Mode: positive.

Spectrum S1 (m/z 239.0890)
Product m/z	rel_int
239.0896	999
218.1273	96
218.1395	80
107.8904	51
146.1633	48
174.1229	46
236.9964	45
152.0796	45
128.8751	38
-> Unknown. Retention time: 24.3 min.

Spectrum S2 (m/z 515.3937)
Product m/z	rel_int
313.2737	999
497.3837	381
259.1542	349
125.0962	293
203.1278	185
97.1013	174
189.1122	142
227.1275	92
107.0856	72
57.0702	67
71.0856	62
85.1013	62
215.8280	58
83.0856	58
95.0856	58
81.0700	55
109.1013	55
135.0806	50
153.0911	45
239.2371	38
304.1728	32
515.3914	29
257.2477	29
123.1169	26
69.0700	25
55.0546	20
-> Likely formula C29H54O7 ([M+H]+, ion C29H55O7+). Class: Glycerolipids. Estimated probability 1.00. Retention time: 25.4 min.
Possible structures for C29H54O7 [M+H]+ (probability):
  6% CCCCCCCCCCCCCCCC(=O)OCC(CO)OC(=O)CCCCCCCC(=O)OC (in silico)
  5% CCCCCCCCCCCCCCCC(=O)OC(CO)COC(=O)CCCCCCCC(=O)OC (in silico)
  89% none of these
Peaks:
  57.0702 C4H9+
  71.0856 C5H11+
  81.0700 C6H9+
  83.0856 C6H11+
  85.1013 C6H13+
  95.0856 C7H11+
  97.1013 C7H13+
  107.0856 C8H11+
  109.1013 C8H13+
  125.0962 C8H13O+
  135.0806 C9H11O+
  153.0911 C9H13O2+
  189.1122 C9H17O4+
  203.1278 C10H19O4+
  227.1275 C12H19O4+
  259.1542 C13H23O5+
  313.2737 C19H37O3+
  497.3837 C29H53O6+
  515.3914 precursor

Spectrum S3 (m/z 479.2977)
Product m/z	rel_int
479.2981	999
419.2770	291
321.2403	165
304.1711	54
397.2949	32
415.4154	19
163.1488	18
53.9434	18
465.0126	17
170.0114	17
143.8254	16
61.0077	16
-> Likely formula C25H44O7 ([M+Na]+, ion C25H44NaO7+). Estimated probability 0.95. Retention time: 24.7 min.
Peaks:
  163.1488 C12H19+
  321.2403 C18H34NaO3+
  397.2949 C23H41O5+
  419.2770 C23H40NaO5+
  479.2981 precursor

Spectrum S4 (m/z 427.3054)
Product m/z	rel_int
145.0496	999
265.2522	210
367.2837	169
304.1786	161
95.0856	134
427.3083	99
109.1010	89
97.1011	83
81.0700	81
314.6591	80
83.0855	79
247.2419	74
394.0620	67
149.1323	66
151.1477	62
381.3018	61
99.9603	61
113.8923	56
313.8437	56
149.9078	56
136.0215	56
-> Likely formula C24H42O6 ([M+H]+, ion C24H43O6+). Estimated probability 0.94. Retention time: 25.7 min.
Peaks:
  81.0700 C6H9+
  83.0855 C6H11+
  95.0856 C7H11+
  97.1011 C7H13+
  109.1010 C8H13+
  145.0496 C6H9O4+
  149.1323 C11H17+
  151.1477 C11H19+
  247.2419 C18H31+
  265.2522 C18H33O+
  367.2837 C22H39O4+
  427.3083 precursor

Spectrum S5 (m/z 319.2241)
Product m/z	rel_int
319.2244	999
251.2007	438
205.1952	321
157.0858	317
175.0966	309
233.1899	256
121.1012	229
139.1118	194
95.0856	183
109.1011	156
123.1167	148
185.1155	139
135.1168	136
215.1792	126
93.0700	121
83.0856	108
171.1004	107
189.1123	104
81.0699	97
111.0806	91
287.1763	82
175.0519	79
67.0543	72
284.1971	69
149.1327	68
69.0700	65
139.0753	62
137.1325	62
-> Ion formula C18H32NaO3+; adduct and structure open. Class: Fatty Acyls. Another ion of the same compound would help confirm this. Estimated probability 0.90. Retention time: 23.8 min.
Peaks:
  67.0543 C5H7+
  69.0700 C5H9+
  81.0699 C6H9+
  83.0856 C6H11+
  93.0700 C7H9+
  95.0856 C7H11+
  109.1011 C8H13+
  111.0806 C7H11O+
  123.1167 C9H15+
  135.1168 C10H15+
  137.1325 C10H17+
  139.0753 C8H11O2+
  139.1118 C9H15O+
  149.1327 C11H17+
  157.0858 C8H13O3+
  185.1155 C8H18NaO3+
  205.1952 C15H25+
  215.1792 C16H23+
  233.1899 C16H25O+
  251.2007 C16H27O2+
  319.2244 precursor

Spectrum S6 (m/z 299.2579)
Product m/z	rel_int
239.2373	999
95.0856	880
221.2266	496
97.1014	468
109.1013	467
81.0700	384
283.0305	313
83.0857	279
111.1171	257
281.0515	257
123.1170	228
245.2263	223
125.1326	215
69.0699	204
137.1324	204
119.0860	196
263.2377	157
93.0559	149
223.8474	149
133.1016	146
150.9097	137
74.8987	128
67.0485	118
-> Likely formula C18H34O3 ([M+H]+, ion C18H35O3+). Estimated probability 0.72. Retention time: 23.8 min.
Peaks:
  69.0699 C5H9+
  81.0700 C6H9+
  83.0857 C6H11+
  95.0856 C7H11+
  97.1014 C7H13+
  109.1013 C8H13+
  111.1171 C8H15+
  119.0860 C9H11+
  123.1170 C9H15+
  125.1326 C9H17+
  133.1016 C10H13+
  137.1324 C10H17+
  221.2266 C16H29+
  239.2373 C16H31O+
  245.2263 C18H29+
  263.2377 C18H31O+

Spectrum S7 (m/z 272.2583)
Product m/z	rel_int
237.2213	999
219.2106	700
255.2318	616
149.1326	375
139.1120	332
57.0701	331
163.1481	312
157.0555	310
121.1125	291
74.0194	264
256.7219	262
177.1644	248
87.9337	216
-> Likely formula C16H30O2 ([M+NH4]+, ion C16H34NO2+). Estimated probability 0.75. Retention time: 24.5 min.
Peaks:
  57.0701 C4H9+
  139.1120 C9H15O+
  149.1326 C11H17+
  177.1644 C13H21+
  219.2106 C16H27+
  237.2213 C16H29O+
  255.2318 C16H31O2+

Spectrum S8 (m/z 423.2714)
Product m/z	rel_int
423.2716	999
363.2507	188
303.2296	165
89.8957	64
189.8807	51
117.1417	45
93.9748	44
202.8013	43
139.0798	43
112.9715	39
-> Likely formula C22H40O6 ([M+Na]+, ion C22H40NaO6+). Estimated probability 0.92. Retention time: 23.5 min.
Peaks:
  303.2296 C18H32NaO2+
  363.2507 C20H36NaO4+
  423.2716 precursor

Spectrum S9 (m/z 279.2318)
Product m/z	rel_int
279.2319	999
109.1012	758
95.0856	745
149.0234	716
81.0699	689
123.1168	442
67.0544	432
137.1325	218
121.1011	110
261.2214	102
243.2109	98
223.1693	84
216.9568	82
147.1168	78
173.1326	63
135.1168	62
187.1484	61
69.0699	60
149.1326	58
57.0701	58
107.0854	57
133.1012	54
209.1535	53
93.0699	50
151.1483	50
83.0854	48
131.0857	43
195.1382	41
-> Ion formula C18H31O2+; adduct and structure open. Class: Fatty Acyls. Estimated probability 1.00. Retention time: 23.9 min.
Peaks:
  57.0701 C4H9+
  67.0544 C5H7+
  69.0699 C5H9+
  81.0699 C6H9+
  83.0854 C6H11+
  93.0699 C7H9+
  95.0856 C7H11+
  107.0854 C8H11+
  109.1012 C8H13+
  123.1168 C9H15+
  131.0857 C10H11+
  133.1012 C10H13+
  135.1168 C10H15+
  137.1325 C10H17+
  147.1168 C11H15+
  149.1326 C11H17+
  151.1483 C11H19+
  195.1382 C12H19O2+
  209.1535 C13H21O2+
  223.1693 C14H23O2+
  243.2109 C18H27+
  261.2214 C18H29O+
  279.2319 precursor

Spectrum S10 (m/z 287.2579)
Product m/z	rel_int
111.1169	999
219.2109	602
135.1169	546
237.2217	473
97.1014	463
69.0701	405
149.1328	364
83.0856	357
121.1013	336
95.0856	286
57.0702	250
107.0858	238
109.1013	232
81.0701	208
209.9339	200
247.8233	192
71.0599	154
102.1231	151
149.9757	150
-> Likely formula C17H34O3 ([M+H]+, ion C17H35O3+). Class: Fatty Acyls. Estimated probability 0.96. Retention time: 25.2 min.
Possible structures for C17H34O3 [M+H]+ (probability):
  9% methyl 7-hydroxyhexadecanoate, CCCCCCCCCC(O)CCCCCC(=O)OC
  6% methyl 10-hydroxyhexadecanoate, CCCCCCC(O)CCCCCCCCC(=O)OC
  4% methyl 9-hydroxyhexadecanoate, CCCCCCCC(O)CCCCCCCC(=O)OC
  81% none of these
Peaks:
  57.0702 C4H9+
  69.0701 C5H9+
  81.0701 C6H9+
  83.0856 C6H11+
  95.0856 C7H11+
  97.1014 C7H13+
  107.0858 C8H11+
  109.1013 C8H13+
  111.1169 C8H15+
  135.1169 C10H15+
  149.1328 C11H17+
  219.2109 C16H27+
  237.2217 C16H29O+

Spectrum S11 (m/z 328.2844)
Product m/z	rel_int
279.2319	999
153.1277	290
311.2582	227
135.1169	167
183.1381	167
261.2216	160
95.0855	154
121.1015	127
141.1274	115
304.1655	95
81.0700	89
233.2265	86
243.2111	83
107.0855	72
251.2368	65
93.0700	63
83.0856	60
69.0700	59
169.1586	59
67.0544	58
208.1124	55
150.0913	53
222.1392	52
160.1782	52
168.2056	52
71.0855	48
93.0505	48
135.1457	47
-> Likely formula C19H34O3 ([M+NH4]+, ion C19H38NO3+). Class: Fatty Acyls. Estimated probability 0.77. Retention time: 24.7 min.
Peaks:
  67.0544 C5H7+
  69.0700 C5H9+
  71.0855 C5H11+
  81.0700 C6H9+
  83.0856 C6H11+
  93.0700 C7H9+
  95.0855 C7H11+
  107.0855 C8H11+
  135.1169 C10H15+
  141.1274 C9H17O+
  150.0913 C9H12NO+
  153.1277 C10H17O+
  169.1586 C11H21O+
  183.1381 C11H19O2+
  233.2265 C17H29+
  243.2111 C18H27+
  251.2368 C17H31O+
  261.2216 C18H29O+
  279.2319 C18H31O2+
  311.2582 C19H35O3+

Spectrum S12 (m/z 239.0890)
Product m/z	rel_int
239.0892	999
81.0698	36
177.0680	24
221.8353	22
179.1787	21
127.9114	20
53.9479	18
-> No confident match or formula. Retention time: 23.6 min.

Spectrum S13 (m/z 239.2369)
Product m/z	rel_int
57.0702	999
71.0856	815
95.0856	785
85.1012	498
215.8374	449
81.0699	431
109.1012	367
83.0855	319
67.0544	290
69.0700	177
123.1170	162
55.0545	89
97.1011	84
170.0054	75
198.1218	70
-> Ion formula C16H31O+; adduct and structure open. Class: Fatty Acyls. Estimated probability 1.00. Retention time: 25.7 min.
Peaks:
  55.0545 C4H7+
  57.0702 C4H9+
  67.0544 C5H7+
  69.0700 C5H9+
  71.0856 C5H11+
  81.0699 C6H9+
  83.0855 C6H11+
  85.1012 C6H13+
  95.0856 C7H11+
  97.1011 C7H13+
  109.1012 C8H13+
  123.1170 C9H15+

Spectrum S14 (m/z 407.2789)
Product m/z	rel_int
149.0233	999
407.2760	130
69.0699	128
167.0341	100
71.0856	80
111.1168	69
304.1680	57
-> Ion formula C24H39O5+; adduct and structure open. Class: Benzene and substituted derivatives. Estimated probability 0.99. Retention time: 23.9 min.
Peaks:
  69.0699 C5H9+
  71.0856 C5H11+
  111.1168 C8H15+
  149.0233 C8H5O3+
  167.0341 C8H7O4+
  407.2760 precursor

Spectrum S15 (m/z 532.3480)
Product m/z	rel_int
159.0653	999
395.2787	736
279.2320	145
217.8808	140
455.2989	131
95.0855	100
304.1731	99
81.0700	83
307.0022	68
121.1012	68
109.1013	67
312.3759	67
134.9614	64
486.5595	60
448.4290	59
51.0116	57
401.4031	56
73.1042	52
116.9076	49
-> Likely formula C27H46O9 ([M+NH4]+, ion C27H50NO9+). Estimated probability 0.95. Retention time: 23.4 min.
Peaks:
  81.0700 C6H9+
  95.0855 C7H11+
  109.1013 C8H13+
  159.0653 C7H11O4+
  279.2320 C18H31O2+
  395.2787 C23H39O5+

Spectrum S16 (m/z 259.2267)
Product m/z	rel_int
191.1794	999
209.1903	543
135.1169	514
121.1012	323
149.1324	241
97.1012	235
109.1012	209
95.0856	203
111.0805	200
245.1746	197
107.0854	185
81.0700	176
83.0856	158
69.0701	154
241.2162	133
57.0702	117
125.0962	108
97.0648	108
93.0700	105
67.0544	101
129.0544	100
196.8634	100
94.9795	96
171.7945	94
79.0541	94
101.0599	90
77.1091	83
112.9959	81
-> Likely formula C15H30O3 ([M+H]+, ion C15H31O3+). Class: Fatty Acyls. Estimated probability 0.97. Retention time: 23.5 min.
Peaks:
  57.0702 C4H9+
  67.0544 C5H7+
  69.0701 C5H9+
  79.0541 C6H7+
  81.0700 C6H9+
  83.0856 C6H11+
  93.0700 C7H9+
  95.0856 C7H11+
  97.0648 C6H9O+
  97.1012 C7H13+
  101.0599 C5H9O2+
  107.0854 C8H11+
  109.1012 C8H13+
  111.0805 C7H11O+
  125.0962 C8H13O+
  135.1169 C10H15+
  191.1794 C14H23+
  209.1903 C14H25O+
  241.2162 C15H29O2+

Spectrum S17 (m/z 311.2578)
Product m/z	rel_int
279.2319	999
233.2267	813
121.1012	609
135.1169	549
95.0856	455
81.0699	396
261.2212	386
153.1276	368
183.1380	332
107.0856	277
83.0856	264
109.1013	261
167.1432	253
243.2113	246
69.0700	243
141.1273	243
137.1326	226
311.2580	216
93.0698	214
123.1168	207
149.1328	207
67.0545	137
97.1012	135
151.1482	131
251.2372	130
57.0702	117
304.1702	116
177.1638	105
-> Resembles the [M+H-H2O]+ spectrum of 8-hydroxy-8-(3-octyloxiran-2-yl)octanoic acid (CCCCCCCCC1OC1C(O)CCCCCCC(=O)O, m/z 297.2424); the precursor differs by +CH2. Ion formula C19H35O3+. Treat the relationship as a lead only. Retention time: 24.8 min.
Peaks:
  57.0702 C4H9+
  67.0545 C5H7+
  69.0700 C5H9+
  81.0699 C6H9+
  83.0856 C6H11+
  93.0698 C7H9+
  95.0856 C7H11+
  97.1012 C7H13+
  107.0856 C8H11+
  109.1013 C8H13+
  123.1168 C9H15+
  135.1169 C10H15+
  137.1326 C10H17+
  141.1273 C9H17O+
  149.1328 C11H17+
  151.1482 C11H19+
  183.1380 C11H19O2+
  233.2267 C17H29+
  243.2113 C18H27+
  251.2372 C17H31O+
  261.2212 C18H29O+
  279.2319 C18H31O2+
  311.2580 precursor

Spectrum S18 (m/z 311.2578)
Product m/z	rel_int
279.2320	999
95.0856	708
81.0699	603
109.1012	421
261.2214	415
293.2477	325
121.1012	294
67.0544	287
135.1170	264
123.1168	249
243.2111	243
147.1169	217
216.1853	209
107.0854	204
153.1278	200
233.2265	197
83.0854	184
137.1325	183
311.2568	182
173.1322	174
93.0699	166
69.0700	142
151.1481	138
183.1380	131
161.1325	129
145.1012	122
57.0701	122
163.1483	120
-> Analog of FA 18:2;O; mass difference +14.0157, +CH2. That gives C19H34O3 ([M+H]+). Likely change: one more CH2 (methylated form or homolog). The formula is firmer than the structure. Retention time: 25.2 min.
Peaks:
  81.0699 C6H9+
  83.0854 C6H11+
  93.0699 C7H9+
  95.0856 C7H11+
  107.0854 C8H11+
  109.1012 C8H13+
  123.1168 C9H15+
  135.1170 C10H15+
  137.1325 C10H17+
  145.1012 C11H13+
  147.1169 C11H15+
  151.1481 C11H19+
  153.1278 C10H17O+
  161.1325 C12H17+
  163.1483 C12H19+
  233.2265 C17H29+
  243.2111 C18H27+
  261.2214 C18H29O+
  279.2320 C18H31O2+
  293.2477 C19H33O2+
  311.2568 precursor

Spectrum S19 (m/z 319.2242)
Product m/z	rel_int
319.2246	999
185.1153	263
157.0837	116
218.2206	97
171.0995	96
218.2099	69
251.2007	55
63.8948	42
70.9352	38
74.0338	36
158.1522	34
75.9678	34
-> Ion formula C18H32NaO3+; adduct and structure open. Another ion of the same compound would help confirm this. Estimated probability 0.97. Retention time: 23.5 min.
Peaks:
  157.0837 C6H14NaO3+
  171.0995 C7H16NaO3+
  185.1153 C8H18NaO3+
  251.2007 C16H27O2+
  319.2246 precursor

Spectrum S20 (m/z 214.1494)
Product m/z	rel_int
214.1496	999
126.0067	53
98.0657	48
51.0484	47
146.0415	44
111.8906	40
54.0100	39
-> No annotation. Retention time: 24.3 min.

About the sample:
Listed for the study as a whole: Synechococcus, environmental samples
Mass spectrometer: Q Exactive HF
Preparation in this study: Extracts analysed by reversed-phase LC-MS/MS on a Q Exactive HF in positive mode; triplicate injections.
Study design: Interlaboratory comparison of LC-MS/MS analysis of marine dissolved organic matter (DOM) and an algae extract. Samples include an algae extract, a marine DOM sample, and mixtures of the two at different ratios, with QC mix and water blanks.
Material: algae extract
Method: positive mode LC-MS/MS, Q Exactive HF
Dataset: DOM Interlab-LCMS 2021 - Lab24
Keywords: InterLab Study, DOM
MassIVE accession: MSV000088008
